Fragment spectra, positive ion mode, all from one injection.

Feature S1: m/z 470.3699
69.0700:12[C5H9+] 70.0651:85[C4H8N+] 83.0603:8[C4H7N2+] 84.0444:11[C4H6NO+] 86.0962:26[C5H12N+] 96.0806:29[C6H10N+] 113.1073:20[C6H13N2+] 114.0913:66[C6H12NO+] 183.1492:13[C10H19N2O+] 209.1642:35[C12H21N2O+] 226.1911:9[C12H24N3O+] 227.1754:7[C12H23N2O2+] 242.1490:9[C11H20N3O3+] 260.1595:8[C11H22N3O4+] 322.2489:17[C18H32N3O2+] 339.2024:11 435.3335:27[C24H43N4O3+] 453.3425:100[C24H45N4O4+]
Assignment: Ion formula probably C24H48N5O4+. tR 251 s.
Possible structures for C24H44N4O4 [M+NH4]+ (probability): 0.33 O=C1CCCCCNC(=O)CCCCCNC(=O)CCCCCNC(=O)CCCCCN1 | 0.67 none of these

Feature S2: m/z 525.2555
74.0600:17[C3H8NO+] 86.0961:7[C5H12N+] 91.0541:11[C7H7+] 119.0490:8[C8H7O+] 132.1021:7[C6H14NO2+] 136.0756:100[C8H10NO+] 233.1492:14[C10H21N2O4+] 237.1234:4[C12H17N2O3+] 265.1183:6[C13H17N2O4+] 275.1012:14 293.1131:6[C14H17N2O5+] 394.1604:6[C18H24N3O7+] 507.2471:7
Assignment: Likely formula C24H36N4O9 ([M+H]+, ion C24H37N4O9+). tR 255 s.

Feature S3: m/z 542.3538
70.0651:100[C4H8N+] 74.0600:12[C3H8NO+] 86.0963:76[C5H12N+] 153.1022:5[C8H13N2O+] 171.1123:21[C8H15N2O2+] 183.1490:18[C10H19N2O+] 199.1077:18[C9H15N2O3+] 199.1801:9[C11H23N2O+] 211.1435:9[C11H19N2O2+] 227.1750:7[C12H23N2O2+] 312.1913:30[C15H26N3O4+] 397.2816:6[C20H37N4O4+] 425.2758:24[C21H37N4O5+] 542.3541:31[precursor]
Assignment: Likely formula C26H47N5O7 ([M+H]+, ion C26H48N5O7+). tR 270 s.

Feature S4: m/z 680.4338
70.0651:100[C4H8N+] 86.0963:16[C5H12N+] 114.0919:6[C6H12NO+] 183.1491:50[C10H19N2O+] 209.1652:4[C12H21N2O+] 211.1439:27[C11H19N2O2+] 282.1819:4[C14H24N3O3+] 310.2135:7 371.2284:35[C17H31N4O5+]
Assignment: Likely formula C33H57N7O8 ([M+H]+, ion C33H58N7O8+). tR 272 s.

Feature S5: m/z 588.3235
69.0699:7[C5H9+] 86.0963:100[C5H12N+] 88.0393:7[C3H6NO2+] 91.0622:15 132.1021:7[C6H14NO2+] 156.1019:13[C8H14NO2+] 183.1125:12[C9H15N2O2+] 201.1232:68[C9H17N2O3+] 229.1181:54[C10H17N2O4+] 247.1288:6[C10H19N2O5+] 342.2003:13 360.2108:10 457.2269:8
Assignment: Likely formula C26H45N5O10 ([M+H]+, ion C26H46N5O10+). tR 279 s.
Possible structures for C26H45N5O10 [M+H]+ (probability): 0.10 CC(C)CC(NC(=O)C(CC(=O)O)NC(=O)C(CC(C)C)NC(=O)C(CC(C)C)NC(=O)C(N)CC(=O)O)C(=O)O (in silico) | 0.90 none of these

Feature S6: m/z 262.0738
58.9952:4[C2H3S+] 84.0443:15[C4H6NO+] 86.0056:4[C3H4NS+] 91.0689:7 98.0598:4[C5H8NO+] 100.0390:4[C4H6NO2+] 102.0373:5[C4H8NS+] 128.0526:4[C6H10NS+] 170.0810:100[C8H12NO3+] 174.0582:10[C7H12NO2S+] 202.0531:25[C8H12NO3S+] 216.0688:43[C9H14NO3S+] 262.0739:25[precursor]
Assignment: The ion is C10H16NO5S+. tR 280 s.
Possible structures for C10H17NO6S [M+H-H2O]+ (probability): 0.06 O=C(O)CCCC(NC(CCS)C(=O)O)C(=O)O | 0.04 CSCCC(NC(CCC(=O)O)C(=O)O)C(=O)O | 0.90 none of these

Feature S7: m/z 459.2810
56.0497:8[C3H6N+] 74.0600:68[C3H8NO+] 86.0599:12[C4H8NO+] 86.0963:100[C5H12N+] 101.0313:5 102.0641:5 106.9723:5 114.0551:6[C5H8NO2+] 139.0612:5[C5H7N4O+] 187.1438:15[C9H19N2O2+] 197.0919:17[C9H13N2O3+] 215.1025:23[C9H15N2O4+] 215.1375:7 245.1847:9 272.7965:7 282.1816:12[C14H24N3O3+] 310.1759:13[C15H24N3O4+] 328.1865:10[C15H26N3O5+]
Assignment: Likely formula C21H38N4O7 ([M+H]+, ion C21H39N4O7+). Likely class: Carboxylic acids and derivatives. tR 289 s.

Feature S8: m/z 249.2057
57.0701:13[C4H9+] 59.0493:100[C3H7O+] 115.1117:11[C7H15O+]
Assignment: Likely formula C13H28O4 ([M+H]+, ion C13H29O4+). tR 376 s.
Possible structures for C13H28O4 [M+H]+ (probability): 0.11 Tri(propylene glycol) butyl ether, CCCCOCC(C)OCC(C)OCC(C)O | 0.04 2-[2-(2-butoxypropoxy)propoxy]propan-1-ol, CCCCOC(C)COC(C)COC(C)CO | 0.03 3-[3-(3-butoxypropoxy)propoxy]propan-1-ol, CCCCOCCCOCCCOCCCO | 0.82 none of these

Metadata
Sample origin: Mus musculus
Mass spectrometer: Q Exactive
Preparation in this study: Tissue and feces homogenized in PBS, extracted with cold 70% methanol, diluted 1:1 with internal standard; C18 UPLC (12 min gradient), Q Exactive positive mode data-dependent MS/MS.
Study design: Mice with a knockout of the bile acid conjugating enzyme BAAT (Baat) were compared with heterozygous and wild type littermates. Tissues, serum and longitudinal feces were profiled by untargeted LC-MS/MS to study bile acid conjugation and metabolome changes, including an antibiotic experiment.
Extract: 70% methanol
Genotype: wild type
Material: feces
Project: BAAT knockout mouse metabolome
Keywords: Mouse, bile acid, BAAT
Accession: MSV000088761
